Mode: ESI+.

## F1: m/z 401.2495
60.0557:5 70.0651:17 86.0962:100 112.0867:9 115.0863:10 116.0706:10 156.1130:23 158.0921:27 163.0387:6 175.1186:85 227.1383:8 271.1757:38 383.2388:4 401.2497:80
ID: Ion C17H33N6O5+, likely [M+H]+ of C17H32N6O5; structure open. Confidence 0.99. It comes off at 3.2 min.
Fragment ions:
70.0651 C4H8N+
86.0962 C5H12N+
112.0867 C5H10N3+
115.0863 C5H11N2O+
116.0706 C5H10NO2+
156.1130 C7H14N3O+
158.0921 C6H12N3O2+
163.0387 C9H7O3+
175.1186 C6H15N4O2+
227.1383 C11H19N2O3+ loss of C6H14N4O2
271.1757 C12H23N4O3+ loss of C5H10N2O2
401.2497 C17H33N6O5+ precursor

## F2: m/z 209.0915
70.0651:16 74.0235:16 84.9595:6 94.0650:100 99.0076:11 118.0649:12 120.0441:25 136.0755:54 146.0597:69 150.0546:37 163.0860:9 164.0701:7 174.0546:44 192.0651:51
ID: Kynurenine, C10H12N2O3, [M+H]+, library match (level 2). SMILES Nc1ccccc1C(=O)CC(N)C(=O)O. It comes off at 2.2 min.
Fragment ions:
74.0235 C2H4NO2+ loss of C8H9NO
94.0650 C6H8N+ from *c1ccccc1N
99.0076 C4H3O3+ loss of C6H10N2
118.0649 C8H8N+ loss of C2H5NO3
120.0441 C7H6NO+ from *C(=O)c1ccccc1N
136.0755 C8H10NO+ from *CC(=O)c1ccccc1N
146.0597 C9H8NO+ loss of CH5NO2
150.0546 C8H8NO2+ loss of C2H5NO
163.0860 C9H11N2O+ loss of CH2O2
164.0701 C9H10NO2+ loss of CH3NO
174.0546 C10H8NO2+ loss of H2O + NH3
192.0651 C10H10NO3+ loss of NH3

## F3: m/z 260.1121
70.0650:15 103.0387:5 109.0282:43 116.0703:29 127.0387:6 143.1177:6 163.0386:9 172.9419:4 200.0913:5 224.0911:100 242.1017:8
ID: Ion C11H18NO6+, likely [M+H]+ of C11H17NO6; structure open. Likely class: Carboxylic acids and derivatives. Confidence 0.92. It comes off at 3.2 min.
Structure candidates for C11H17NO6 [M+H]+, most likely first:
CC(O)(CC(=O)O)CC(=O)N1CCCC1C(=O)O (in silico), p=0.19
not listed, p=0.81
Fragment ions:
70.0650 C4H8N+ loss of C7H10O6
103.0387 C4H7O3+ loss of C7H11NO3
109.0282 C6H5O2+ loss of C5H13NO4
116.0703 C5H10NO2+ loss of C6H8O4
127.0387 C6H7O3+ loss of C5H11NO3
163.0386 C9H7O3+ loss of C2H11NO3
200.0913 C9H14NO4+ loss of C2H4O2
224.0911 C11H14NO4+ loss of 2 H2O
242.1017 C11H16NO5+ loss of H2O

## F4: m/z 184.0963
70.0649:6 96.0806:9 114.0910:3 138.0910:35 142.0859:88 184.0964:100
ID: Ion C9H14NO3+, likely [M+H]+ of C9H13NO3; structure open. Confidence 0.97. It comes off at 3.4 min.
Fragment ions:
70.0649 C4H8N+ loss of C5H6O3
96.0806 C6H10N+ loss of C3H4O3
138.0910 C8H12NO+ loss of CH2O2
142.0859 C7H12NO2+ loss of C2H2O
184.0964 C9H14NO3+ precursor

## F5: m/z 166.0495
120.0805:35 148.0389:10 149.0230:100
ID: Ion C8H8NO3+, likely [M+H]+ of C8H7NO3; structure open. Confidence 0.93. It comes off at 2.7 min.
Structure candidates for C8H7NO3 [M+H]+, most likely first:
4-carbamoylbenzoic acid, NC(=O)c1ccc(C(=O)O)cc1, p=0.13
Phthalamic acid, NC(=O)c1ccccc1C(=O)O, p=0.10
not listed, p=0.77
Fragment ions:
148.0389 C8H6NO2+ loss of H2O
149.0230 C8H5O3+ loss of NH3

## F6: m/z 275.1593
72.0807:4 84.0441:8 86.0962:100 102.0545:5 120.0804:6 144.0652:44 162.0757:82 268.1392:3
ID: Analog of Leu-Glu (CC(C)CC(N)C(=O)NC(CCC(=O)O)C(=O)O); mass difference +14.0157, +CH2. So [M+H]+ of C12H22N2O5. Reads as one more CH2 (methylated form or homolog). The formula is firmer than the structure. It comes off at 3.4 min.
Fragment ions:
72.0807 C4H10N+
84.0441 C4H6NO+ loss of C8H17NO4
86.0962 C5H12N+ loss of C7H11NO5
102.0545 C4H8NO2+ loss of C8H15NO3
144.0652 C6H10NO3+ loss of C6H13NO2
162.0757 C6H12NO4+ loss of C6H11NO

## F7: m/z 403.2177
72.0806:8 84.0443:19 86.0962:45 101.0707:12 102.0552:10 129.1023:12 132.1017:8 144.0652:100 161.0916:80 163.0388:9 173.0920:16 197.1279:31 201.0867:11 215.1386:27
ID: Ion C17H31N4O7+, likely [M+H]+ of C17H30N4O7; structure open. Confidence 0.99. It comes off at 3.4 min.
Fragment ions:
72.0806 C4H10N+
84.0443 C4H6NO+
86.0962 C5H12N+
101.0707 C4H9N2O+
102.0552 C4H8NO2+
129.1023 C6H13N2O+
132.1017 C6H14NO2+
144.0652 C6H10NO3+
161.0916 C6H13N2O3+
163.0388 C9H7O3+
173.0920 C7H13N2O3+
197.1279 C10H17N2O2+
201.0867 C8H13N2O4+
215.1386 C10H19N2O3+ loss of C7H12N2O4

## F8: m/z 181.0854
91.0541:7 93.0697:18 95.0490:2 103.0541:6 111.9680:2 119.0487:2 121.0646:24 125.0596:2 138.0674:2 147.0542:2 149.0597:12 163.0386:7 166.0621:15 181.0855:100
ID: Level 3: related to the [M+H-H2O]+ ion of IsoFerulic acid, COc1ccc(C=CC(=O)O)cc1O, with +H4 (+4.0313 Da). Ion formula C10H13O3+. Treat the relationship as a lead only. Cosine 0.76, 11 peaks. It comes off at 3.4 min.
Fragment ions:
91.0541 C7H7+ loss of C3H6O3
93.0697 C7H9+ loss of C3H4O3
103.0541 C8H7+ loss of C2H6O3
119.0487 C8H7O+ loss of C2H6O2
121.0646 C8H9O+ loss of C2H4O2
149.0597 C9H9O2+ loss of CH4O
166.0621 C9H10O3+•
181.0855 C10H13O3+ precursor

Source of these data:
Organism: Nicotiana benthamiana
Instrument: Q Exactive
Preparation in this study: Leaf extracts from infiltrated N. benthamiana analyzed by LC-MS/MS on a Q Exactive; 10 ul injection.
Genotype: expressing PmSPS1 and PmSPS2
Treatment: cinnamic acid-d6 injection
Material: leaf
Project: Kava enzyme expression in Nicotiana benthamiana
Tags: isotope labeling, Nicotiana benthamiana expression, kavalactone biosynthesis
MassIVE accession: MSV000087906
